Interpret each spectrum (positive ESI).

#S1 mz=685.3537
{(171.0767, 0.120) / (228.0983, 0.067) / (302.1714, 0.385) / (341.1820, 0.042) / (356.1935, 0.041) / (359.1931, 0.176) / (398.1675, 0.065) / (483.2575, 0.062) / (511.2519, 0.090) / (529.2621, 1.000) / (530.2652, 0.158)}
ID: Unknown. Eluted at 2.0 min.

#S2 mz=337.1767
{(128.1071, 1.000) (C7H14NO+) / (182.0813, 0.056) (C9H12NO3+ (C8H13NO2 lost)) / (224.0920, 0.170) (C11H14NO4+ (C6H11NO lost)) / (237.1212, 0.351) / (238.0688, 0.110) / (291.1707, 0.050) (C16H23N2O3+ (CH2O2 lost)) / (337.1762, 0.083) (C17H25N2O5+ precursor)}
ID: Likely formula C17H24N2O5 ([M+H]+, ion C17H25N2O5+). Eluted at 2.0 min.

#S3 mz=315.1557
{(170.0814, 1.000) (C8H12NO3+ (C6H11NO3 lost)) / (171.0846, 0.046) / (198.0763, 0.883) (C9H12NO4+ (C5H11NO2 lost)) / (199.0796, 0.047) / (297.1448, 0.163) (C14H21N2O5+ (H2O lost))}
ID: Likely formula C14H22N2O6 ([M+H]+, ion C14H23N2O6+). Eluted at 2.1 min.
Possible structures for C14H22N2O6 [M+H]+ (probability): CC(C)C(NC(=O)C1CCCN1C(=O)CCC(=O)O)C(=O)O (in silico): 21%; other: 79%

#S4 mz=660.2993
{(127.0867, 0.321) (C6H11N2O+) / (129.1024, 0.118) / (155.0816, 0.221) (C7H11N2O2+) / (171.0766, 0.100) (C7H11N2O3+) / (189.0872, 0.253) (C7H13N2O4+) / (229.1339, 0.166) (C14H17N2O+) / (257.1288, 0.141) (C15H17N2O2+) / (268.1298, 0.155) / (290.1500, 0.091) (C15H20N3O3+) / (318.1451, 0.072) (C16H20N3O4+) / (325.1511, 0.190) (C14H21N4O5+) / (347.1718, 0.062) / (375.1663, 0.165) / (387.1669, 0.088) / (427.1971, 0.102) / (444.2249, 0.582) / (445.2285, 0.089) / (454.2091, 0.187) / (472.2196, 1.000) / (473.2241, 0.124) / (603.2783, 0.057) (C28H39N6O9+ (C2H3NO lost)) / (660.3019, 0.085) (C30H42N7O10+ precursor)}
ID: Likely formula C30H41N7O10 ([M+H]+, ion C30H42N7O10+). Eluted at 2.1 min.

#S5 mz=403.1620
{(110.0714, 0.650) (C5H8N3+) / (192.0769, 0.074) (C9H10N3O2+) / (210.0875, 1.000) (C9H12N3O3+ (C10H11NO3 lost)) / (211.0913, 0.047) / (220.0719, 0.156) (C10H10N3O3+ (C9H13NO3 lost)) / (238.0825, 0.897) (C10H12N3O4+ (C9H11NO2 lost)) / (239.0862, 0.053) / (256.0931, 0.087) (C10H14N3O5+ (C9H9NO lost)) / (303.1456, 0.052) (C15H19N4O3+ (C4H4O3 lost)) / (385.1512, 0.131) (C19H21N4O5+ (H2O lost)) / (403.1624, 0.100) (C19H23N4O6+ precursor)}
ID: Likely formula C19H22N4O6 ([M+H]+, ion C19H23N4O6+). Eluted at 2.1 min.
Possible structures for C19H22N4O6 [M+H]+ (probability): O=C(O)CCC(=O)NC(Cc1cnc[nH]1)C(=O)NC(Cc1ccccc1)C(=O)O (in silico): 17%; other: 83%

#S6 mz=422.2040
{(112.0870, 0.064) (C5H10N3+) / (120.0809, 0.049) / (140.0819, 0.050) (C6H10N3O+) / (166.0864, 0.101) (C9H12NO2+) / (175.1191, 0.090) (C6H15N4O2+) / (197.0922, 0.064) (C9H13N2O3+) / (213.1235, 0.121) (C10H17N2O3+) / (222.0876, 0.054) (C10H12N3O3+) / (240.0981, 0.067) (C10H14N3O4+ (C9H14N2O2 lost)) / (257.1246, 0.170) (C10H17N4O4+ (C9H11NO2 lost)) / (275.1352, 1.000) (C10H19N4O5+ (C9H9NO lost)) / (276.1390, 0.063) / (305.1610, 0.060) (C15H21N4O3+ (C4H7NO3 lost)) / (322.1876, 0.269) (C15H24N5O3+ (C4H4O3 lost)) / (422.2037, 0.872) (C19H28N5O6+ precursor)}
ID: Likely formula C19H27N5O6 ([M+H]+, ion C19H28N5O6+). Eluted at 2.1 min.

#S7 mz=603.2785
{(127.0867, 0.632) (C6H11N2O+) / (136.0759, 0.108) (C8H10NO+) / (155.0817, 0.460) (C7H11N2O2+) / (171.0766, 0.151) (C7H11N2O3+) / (197.1286, 0.139) (C10H17N2O2+) / (229.1339, 0.125) (C14H17N2O+) / (243.1342, 0.098) (C11H19N2O4+) / (245.1136, 0.399) (C10H17N2O5+) / (257.1289, 0.143) (C15H17N2O2+) / (268.1294, 0.178) (C12H18N3O4+) / (290.1504, 0.106) (C15H20N3O3+) / (318.1453, 0.149) (C16H20N3O4+) / (325.1512, 0.266) (C14H21N4O5+) / (347.1719, 0.085) (C17H23N4O4+) / (375.1671, 0.177) (C18H23N4O5+) / (387.1665, 0.093) / (444.2247, 0.565) / (445.2273, 0.095) / (449.2035, 0.096) (C21H29N4O7+ (C7H10N2O2 lost)) / (454.2092, 0.196) / (472.2197, 1.000) (C23H30N5O6+ (C5H9NO3 lost)) / (473.2226, 0.188)}
ID: Likely formula C28H38N6O9 ([M+H]+, ion C28H39N6O9+). Eluted at 2.2 min.
Possible structures for C28H38N6O9 [M+H]+ (probability): NCC(=O)N1CCCC1C(=O)N1CC(O)CC1C(=O)NCC(=O)NC(Cc1ccccc1)C(=O)N1CC(O)CC1C(=O)O (in silico): 17%; NCC(=O)N1CCCC1C(=O)NC(Cc1ccc(O)cc1)C(=O)NCC(=O)N1CCCC1C(=O)N1CC(O)CC1C(=O)O: 3%; other: 80%

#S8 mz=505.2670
{(132.1021, 0.102) (C6H14NO2+) / (136.0758, 0.066) (C8H10NO+) / (197.1286, 0.222) (C10H17N2O2+) / (235.1443, 0.057) (C13H19N2O2+) / (243.1342, 0.301) (C11H19N2O4+) / (263.1393, 1.000) (C14H19N2O3+) / (264.1430, 0.092)}
ID: The ion is C25H37N4O7+. Eluted at 2.2 min.

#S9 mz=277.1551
{(107.0492, 0.154) (C7H7O+ (C8H14N2O2 lost)) / (136.0758, 1.000) (C8H10NO+ (C7H11NO2 lost)) / (137.0790, 0.050) / (171.1129, 0.217) (C8H15N2O2+ (C7H6O lost)) / (204.1384, 0.089) / (232.1334, 0.105) (C14H18NO2+ (CH3NO lost)) / (249.1599, 0.290) (C14H21N2O2+ (CO lost)) / (277.1548, 0.494) (C15H21N2O3+ precursor)}
ID: [M+H]+ of C15H20N2O3. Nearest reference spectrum Cyclo(Tyr-Leu), CC(C)CC1NC(=O)C(Cc2ccc(O)cc2)NC1=O; the fit is partial, so an isomer is as likely. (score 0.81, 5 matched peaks). Eluted at 2.2 min.

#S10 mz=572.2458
{(110.0966, 0.045) (C7H12N+) / (128.1071, 0.473) (C7H14NO+) / (129.1024, 0.097) / (136.0759, 0.206) (C8H10NO+) / (165.0547, 0.052) (C9H9O3+) / (182.0813, 0.289) (C9H12NO3+) / (199.1808, 0.047) (C11H23N2O+) / (225.1239, 0.122) (C11H17N2O3+) / (229.1185, 0.146) (C10H17N2O4+) / (251.1030, 0.168) (C12H15N2O4+) / (253.1186, 0.226) (C12H17N2O4+) / (271.1292, 0.185) (C12H19N2O5+) / (297.1085, 1.000) (C13H17N2O6+) / (298.1124, 0.088) / (307.1292, 0.085) (C15H19N2O5+) / (319.1292, 0.059) (C16H19N2O5+) / (339.1187, 0.061) (C15H19N2O7+) / (375.1182, 0.056) / (410.1923, 0.177) (C19H28N3O7+ (C6H10O5 lost)) / (434.1926, 0.049) (C21H28N3O7+ (C4H10O5 lost)) / (452.2037, 0.231) (C21H30N3O8+ (C4H8O4 lost)) / (488.2030, 0.174) (C24H30N3O8+ (CH8O4 lost))}
ID: Likely formula C25H37N3O12 ([M+H]+, ion C25H38N3O12+). Eluted at 2.2 min.

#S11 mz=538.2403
{(112.0758, 0.704) (C6H10NO+) / (116.0708, 0.396) (C5H10NO2+) / (129.1025, 0.183) / (196.0971, 0.144) (C10H14NO3+) / (214.1077, 0.170) (C10H16NO4+) / (224.0921, 0.187) (C11H14NO4+) / (229.1339, 0.189) (C14H17N2O+) / (232.1181, 0.309) (C10H18NO5+) / (233.1289, 0.543) (C13H17N2O2+) / (261.1237, 0.986) (C14H17N2O3+) / (262.1079, 0.153) (C14H16NO4+) / (275.1393, 1.000) (C15H19N2O3+) / (279.1344, 0.388) (C14H19N2O4+) / (285.1233, 0.293) (C16H17N2O3+) / (303.1343, 0.501) (C16H19N2O4+) / (359.1608, 0.821) (C19H23N2O5+ (C6H13NO5 lost)) / (376.1871, 0.323) (C19H26N3O5+ (C6H10O5 lost)) / (387.1552, 0.451) (C20H23N2O6+ (C5H13NO4 lost)) / (405.1665, 0.202) (C20H25N2O7+ (C5H11NO3 lost)) / (418.1980, 0.231) (C21H28N3O6+ (C4H8O4 lost)) / (454.1985, 0.257) (C24H28N3O6+ (CH8O4 lost)) / (502.2195, 0.611) (C25H32N3O8+ (2 H2O lost))}
ID: Likely formula C25H35N3O10 ([M+H]+, ion C25H36N3O10+). Eluted at 2.3 min.

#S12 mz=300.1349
{(116.0707, 0.047) (C5H10NO2+ (C11H8N2O lost)) / (120.0808, 0.041) / (139.0867, 0.081) (C7H11N2O+ (C9H7NO2 lost)) / (155.0816, 0.152) (C7H11N2O2+ (C9H7NO lost)) / (157.0762, 0.093) (C10H9N2+ (C6H9NO3 lost)) / (167.0817, 0.143) (C8H11N2O2+ (C8H7NO lost)) / (172.0065, 0.047) / (175.0868, 0.180) (C10H11N2O+ (C6H7NO2 lost)) / (179.0817, 0.068) (C9H11N2O2+ (C7H7NO lost)) / (229.1549, 0.044) / (254.0484, 0.084) / (254.0928, 0.070) (C14H12N3O2+ (C2H6O lost)) / (254.1290, 0.199) (C15H16N3O+ (CH2O2 lost)) / (282.1240, 1.000) (C16H16N3O2+ (H2O lost)) / (283.1273, 0.086) / (300.1345, 0.452) (C16H18N3O3+ precursor)}
ID: Likely formula C16H17N3O3 ([M+H]+, ion C16H18N3O3+). Eluted at 2.3 min.
Possible structures for C16H17N3O3 [M+H]+ (probability): O=C1C2CC3(O)c4ccccc4NC3N2C(=O)C2CCCN12: 45%; O=C1NC(CC23OC2Nc2ccccc23)C(=O)N2CCCC12 (in silico): 3%; other: 52%

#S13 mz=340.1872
{(116.0708, 0.045) (C5H10NO2+) / (132.1021, 0.733) (C6H14NO2+) / (136.0759, 0.102) (C8H10NO+) / (165.0549, 0.056) (C9H9O3+ (C7H17N3O2 lost)) / (167.1546, 0.125) (C10H19N2+ (C6H7NO5 lost)) / (181.0974, 1.000) (C9H13N2O2+ (C7H13NO3 lost)) / (182.0814, 0.076) (C9H12NO3+ (C7H14N2O2 lost)) / (195.1494, 0.095) (C11H19N2O+ (C5H7NO4 lost)) / (209.0924, 0.871) (C10H13N2O3+ (C6H13NO2 lost)) / (210.0959, 0.053) / (222.1367, 0.054) / (223.1445, 0.116) (C12H19N2O2+ (C4H7NO3 lost)) / (229.1551, 0.111) (C11H21N2O3+ (C5H5NO2 lost)) / (231.1132, 0.060) (C13H15N2O2+ (C3H11NO3 lost)) / (243.1708, 0.047) (C12H23N2O3+ (C4H3NO2 lost)) / (259.1080, 0.070) (C14H15N2O3+ (C2H11NO2 lost)) / (279.2071, 0.069) / (322.1765, 0.043) (C16H24N3O4+ (H2O lost))}
ID: Likely formula C16H25N3O5 ([M+H]+, ion C16H26N3O5+). Eluted at 2.3 min.
Possible structures for C16H25N3O5 [M+H]+ (probability): CCC(C)C(NC(=O)C1CCCN1C(=O)C1CCC(=O)N1)C(=O)O (in silico): 7%; CC(C)CC(NC(=O)C1CCCN1C(=O)C1CCC(=O)N1)C(=O)O (in silico): 4%; other: 89%

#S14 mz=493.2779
{(112.0759, 0.029) (C6H10NO+) / (120.0809, 0.037) / (129.1024, 0.034) / (136.0759, 0.023) (C8H10NO+) / (155.1179, 0.029) (C8H15N2O+) / (199.1192, 0.040) (C8H15N4O2+) / (201.1024, 0.042) (C12H13N2O+) / (231.1132, 0.044) (C13H15N2O2+) / (251.1757, 0.036) (C14H23N2O2+) / (259.1080, 0.056) (C14H15N2O3+) / (263.1395, 0.055) (C14H19N2O3+) / (299.1503, 0.034) / (330.1451, 0.098) (C17H20N3O4+ (C6H17N3O2 lost)) / (345.1559, 0.024) (C17H21N4O4+ (C6H16N2O2 lost)) / (358.1400, 0.055) / (362.1824, 0.023) (C17H24N5O4+ (C6H13NO2 lost)) / (380.1935, 0.113) (C17H26N5O5+ (C6H11NO lost)) / (390.2029, 0.038) (C20H28N3O5+ (C3H9N3O lost)) / (458.2405, 0.087) (C23H32N5O5+ (H2O + NH3 lost)) / (475.2192, 0.029) / (475.2673, 0.048) (C23H35N6O5+ (H2O lost)) / (493.2775, 1.000) (C23H37N6O6+ precursor)}
ID: Likely formula C23H36N6O6 ([M+H]+, ion C23H37N6O6+). Eluted at 2.4 min.

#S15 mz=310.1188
{(116.0708, 0.024) (C5H10NO2+ (C12H6N2O lost)) / (120.0810, 0.181) / (121.0843, 0.019) / (129.1024, 0.014) / (136.0760, 0.022) (C8H10NO+ (C9H6N2O2 lost)) / (144.0658, 0.018) (C6H10NO3+ (C11H6N2 lost)) / (149.0601, 0.008) (C9H9O2+ (C8H7N3O lost)) / (156.0769, 0.008) (C6H10N3O2+ (C11H6O lost)) / (166.0865, 0.199) (C9H12NO2+ (C8H4N2O lost)) / (167.0898, 0.038) / (176.0709, 0.010) (C10H10NO2+ (C7H6N2O lost)) / (181.0762, 0.155) (C12H9N2+ (C5H7NO3 lost)) / (182.0802, 0.011) / (218.0817, 0.030) (C12H12NO3+ (C5H4N2 lost)) / (250.1441, 0.017) / (254.0486, 0.014) / (264.1134, 0.014) (C16H14N3O+ (CH2O2 lost)) / (264.1598, 0.010) / (265.0613, 0.011) (C15H9N2O3+ (C2H7N lost)) / (267.0766, 0.011) (C15H11N2O3+ (C2H5N lost)) / (283.0716, 0.013) / (310.1191, 1.000) (C17H16N3O3+ precursor)}
ID: Best ion formula, uncertain: C17H16N3O3+. Eluted at 2.4 min.

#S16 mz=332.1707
{(113.0598, 0.050) (C6H9O2+) / (139.0391, 0.190) (C7H7O3+ (C8H19NO4 lost)) / (166.0500, 0.133) (C8H8NO3+ (C7H18O4 lost)) / (167.0341, 0.085) (C8H7O4+ (C7H19NO3 lost)) / (168.1385, 0.483) (C10H18NO+ (C5H8O6 lost)) / (169.0861, 0.065) (C9H13O3+ (C6H13NO4 lost)) / (194.1177, 0.180) (C11H16NO2+ (C4H10O5 lost)) / (196.1333, 0.639) (C11H18NO2+ (C4H8O5 lost)) / (197.0809, 0.103) (C10H13O4+ (C5H13NO3 lost)) / (197.1366, 0.048) / (222.1127, 0.420) (C12H16NO3+ (C3H10O4 lost)) / (240.1233, 0.575) (C12H18NO4+ (C3H8O3 lost)) / (241.1265, 0.049) / (252.1596, 0.041) (C14H22NO3+ (CH4O4 lost)) / (268.1546, 0.561) (C14H22NO4+ (CH2O2 + H2O lost)) / (269.1584, 0.049) / (270.1702, 1.000) (C14H24NO4+ (CH2O3 lost)) / (271.1737, 0.087) / (296.1496, 0.219) (C15H22NO5+ (2 H2O lost))}
ID: The ion is C15H26NO7+. Eluted at 2.5 min.

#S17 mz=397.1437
{(116.0707, 0.283) (C5H10NO2+) / (120.0809, 0.525) / (122.0602, 1.000) (C7H8NO+) / (132.1021, 0.198) (C6H14NO2+) / (143.1181, 0.458) (C7H15N2O+) / (146.0638, 0.150) (C6H12NOS+) / (166.0502, 0.165) (C8H8NO3+) / (166.0865, 0.735) (C9H12NO2+) / (178.0865, 0.123) (C10H12NO2+) / (181.0974, 0.155) (C9H13N2O2+) / (189.1236, 0.564) (C8H17N2O3+) / (204.0693, 0.224) (C8H14NO3S+ (C10H11NO3 lost)) / (209.0925, 0.313) (C10H13N2O3+ (C8H12O3S lost)) / (211.1443, 0.514) (C11H19N2O2+ (C7H6O4S lost)) / (214.0534, 0.125) (C9H12NO3S+ (C9H13NO3 lost)) / (231.1131, 0.648) (C13H15N2O2+ (C5H10O4S lost)) / (232.0641, 0.790) (C9H14NO4S+ (C9H11NO2 lost)) / (243.1131, 0.393) (C14H15N2O2+ (C4H10O4S lost)) / (253.9987, 0.425) (C9H6N2O5S+•) / (269.1286, 0.136) (C16H17N2O2+ (C2H8O4S lost)) / (277.1187, 0.149) (C14H17N2O4+ (C4H8O2S lost)) / (351.1375, 0.157) (C17H23N2O4S+ (CH2O2 lost))}
ID: Likely formula C18H24N2O6S ([M+H]+, ion C18H25N2O6S+). Likely class: Carboxylic acids and derivatives. Eluted at 2.5 min.

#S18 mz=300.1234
{(120.0809, 0.054) / (197.0963, 0.280) (C14H13O+ (C3H5NO3 lost)) / (236.1072, 0.122) (C16H14NO+ (CH2O2 + H2O lost)) / (254.1178, 1.000) (C16H16NO2+ (CH2O2 lost)) / (255.1217, 0.073) / (264.0658, 0.169) / (282.0764, 0.931) / (282.1107, 0.080) / (283.0797, 0.097) / (300.1227, 0.128) (C17H18NO4+ precursor)}
ID: Likely formula C17H17NO4 ([M+H]+, ion C17H18NO4+). Eluted at 2.5 min.

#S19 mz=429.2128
{(120.0808, 0.042) / (129.1024, 0.040) / (132.0809, 0.213) (C9H10N+) / (155.1181, 0.146) (C8H15N2O+) / (183.1131, 0.041) (C9H15N2O2+) / (185.0923, 0.158) (C8H13N2O3+) / (201.1388, 1.000) (C13H17N2+) / (202.1424, 0.065) / (229.1339, 0.558) (C14H17N2O+) / (230.1375, 0.045) / (237.1601, 0.167) (C13H21N2O2+ (C9H8N2O3 lost)) / (251.1757, 0.087) (C14H23N2O2+ (C8H6N2O3 lost)) / (254.1866, 0.043) (C13H24N3O2+ (C9H5NO3 lost)) / (257.1288, 0.649) (C15H17N2O2+ (C7H12N2O3 lost)) / (258.1328, 0.049) / (272.1971, 0.059) / (281.0748, 0.044) / (286.2130, 0.069) / (332.1610, 0.077) (C17H22N3O4+ (C5H7NO lost)) / (385.2815, 0.095)}
ID: Likely formula C22H28N4O5 ([M+H]+, ion C22H29N4O5+). Eluted at 2.5 min.

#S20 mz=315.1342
{(103.0543, 0.037) (C8H7+) / (105.0700, 0.027) (C8H9+) / (108.0808, 0.027) (C7H10N+) / (120.0809, 0.031) / (121.0761, 0.127) (C7H9N2+ (C10H10O4 lost)) / (122.0838, 0.027) / (130.0652, 0.069) (C9H8N+ (C8H11NO4 lost)) / (131.0492, 0.109) (C9H7O+ (C8H12N2O3 lost)) / (149.0598, 0.056) (C9H9O2+ (C8H10N2O2 lost)) / (167.0817, 0.030) (C8H11N2O2+ (C9H8O2 lost)) / (174.0551, 0.025) (C10H8NO2+ (C7H11NO2 lost)) / (176.0708, 0.028) (C10H10NO2+ (C7H9NO2 lost)) / (215.1393, 0.020) / (225.1388, 0.165) (C15H17N2+ (C2H2O4 lost)) / (227.1544, 0.231) (C15H19N2+ (C2O4 lost)) / (228.1581, 0.023) / (269.1287, 0.335) (C16H17N2O2+ (CH2O2 lost)) / (270.1321, 0.043) / (271.1443, 0.198) (C16H19N2O2+ (CO2 lost)) / (272.1477, 0.023) / (297.1446, 0.019) / (315.1341, 1.000) (C17H19N2O4+ precursor)}
ID: Likely formula C17H18N2O4 ([M+H]+, ion C17H19N2O4+). Eluted at 2.5 min.

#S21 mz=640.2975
{(110.0713, 0.055) (C5H8N3+) / (129.1022, 0.061) / (185.1651, 0.387) (C10H21N2O+) / (199.0714, 0.056) (C8H11N2O4+) / (201.1236, 0.172) (C9H17N2O3+) / (213.1600, 0.323) (C11H21N2O2+) / (229.1187, 0.109) (C10H17N2O4+) / (266.1504, 0.210) (C13H20N3O3+) / (294.1456, 0.056) (C14H20N3O4+) / (312.1557, 1.000) (C14H22N3O5+) / (313.1587, 0.084) / (318.1302, 0.061) (C12H20N3O7+) / (330.1667, 0.171) / (411.2247, 0.072) / (428.1435, 0.119) (C14H27N3O10P+) / (429.2349, 0.099) / (542.3195, 0.110) (C25H44N5O8+ (H3PO4 lost))}
ID: Likely formula C25H46N5O12P ([M+H]+, ion C25H47N5O12P+). Eluted at 2.6 min.

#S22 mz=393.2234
{(128.1070, 1.000) (C7H14NO+) / (160.0970, 0.052) (C7H14NO3+) / (227.1756, 0.124) (C12H23N2O2+ (C5H10O6 lost)) / (231.1705, 0.218) (C11H23N2O3+ (C6H10O5 lost)) / (273.1810, 0.927) (C13H25N2O4+ (C4H8O4 lost)) / (274.1846, 0.070) / (309.1810, 0.232) (C16H25N2O4+ (CH8O4 lost))}
ID: Best ion formula, uncertain: C17H33N2O8+. Eluted at 2.6 min.

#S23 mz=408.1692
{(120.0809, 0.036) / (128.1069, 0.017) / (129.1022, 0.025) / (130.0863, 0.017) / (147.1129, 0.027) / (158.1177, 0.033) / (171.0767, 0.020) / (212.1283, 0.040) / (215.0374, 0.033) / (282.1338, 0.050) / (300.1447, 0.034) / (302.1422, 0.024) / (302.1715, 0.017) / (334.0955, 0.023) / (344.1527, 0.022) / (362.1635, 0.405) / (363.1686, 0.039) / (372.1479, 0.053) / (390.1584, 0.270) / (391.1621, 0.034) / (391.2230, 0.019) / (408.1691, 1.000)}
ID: No confident match or formula. Eluted at 2.6 min.

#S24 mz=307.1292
{(114.0915, 0.042) (C6H12NO+ (C9H7NO4 lost)) / (120.0809, 0.094) / (130.0653, 0.076) (C9H8N+ (C6H11NO5 lost)) / (166.0865, 0.283) (C9H12NO2+ (C6H7NO3 lost)) / (172.1122, 0.061) (C12H14N+ (C3H5NO5 lost)) / (176.0708, 0.640) (C10H10NO2+ (C5H9NO3 lost)) / (184.1123, 0.212) (C13H14N+ (C2H5NO5 lost)) / (190.0862, 0.046) (C11H12NO2+ (C4H7NO3 lost)) / (217.0976, 0.136) (C12H13N2O2+ (C3H6O3 lost)) / (228.1021, 0.059) (C14H14NO2+ (CH5NO3 lost)) / (245.1288, 1.000) (C14H17N2O2+ (CH2O3 lost)) / (246.1326, 0.100) / (263.1393, 0.077) (C14H19N2O3+ (CO2 lost))}
ID: Likely formula C15H18N2O5 ([M+H]+, ion C15H19N2O5+). Eluted at 2.6 min.
Possible structures for C15H18N2O5 [M+H]+ (probability): O=C(O)C(Cc1ccccc1)NC(=O)C1CCCN1C(=O)O: 27%; Carbobenzoxyglycyl-proline, O=C(NCC(=O)N1CCCC1C(=O)O)OCc1ccccc1: 6%; other: 67%

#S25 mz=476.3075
{(116.0706, 0.054) / (120.0809, 0.048) / (129.1023, 0.051) / (131.0704, 0.042) (C6H11O3+) / (133.0860, 1.000) (C6H13O3+) / (134.0893, 0.042) / (169.1337, 0.053) / (177.1123, 0.261) (C8H17O4+) / (197.1286, 0.051) / (198.0762, 0.292) (C9H12NO4+) / (221.1385, 0.041) (C10H21O5+) / (459.2802, 0.062) (C20H43O11+ (NH3 lost))}
ID: The ion is C20H46NO11+. Eluted at 2.6 min.

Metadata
Organism: Lysinibacillus sp. BK089
Instrument: Q Exactive
Study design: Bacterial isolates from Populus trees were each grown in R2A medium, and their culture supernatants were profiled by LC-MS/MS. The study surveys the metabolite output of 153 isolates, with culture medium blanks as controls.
Preparation in this study: Culture supernatant dried, extracted with methanol:water 1:1; reverse phase C18 LC-MS/MS on Q Exactive, positive electrospray ionization.
Sample: medium: R2A; strain: Lysinibacillus sp. BK089; extract: methanol-water (1:1); method: C18 reverse phase, positive mode, Q Exactive; material: culture supernatant
Data set: Populus trees 153 microbial isolates
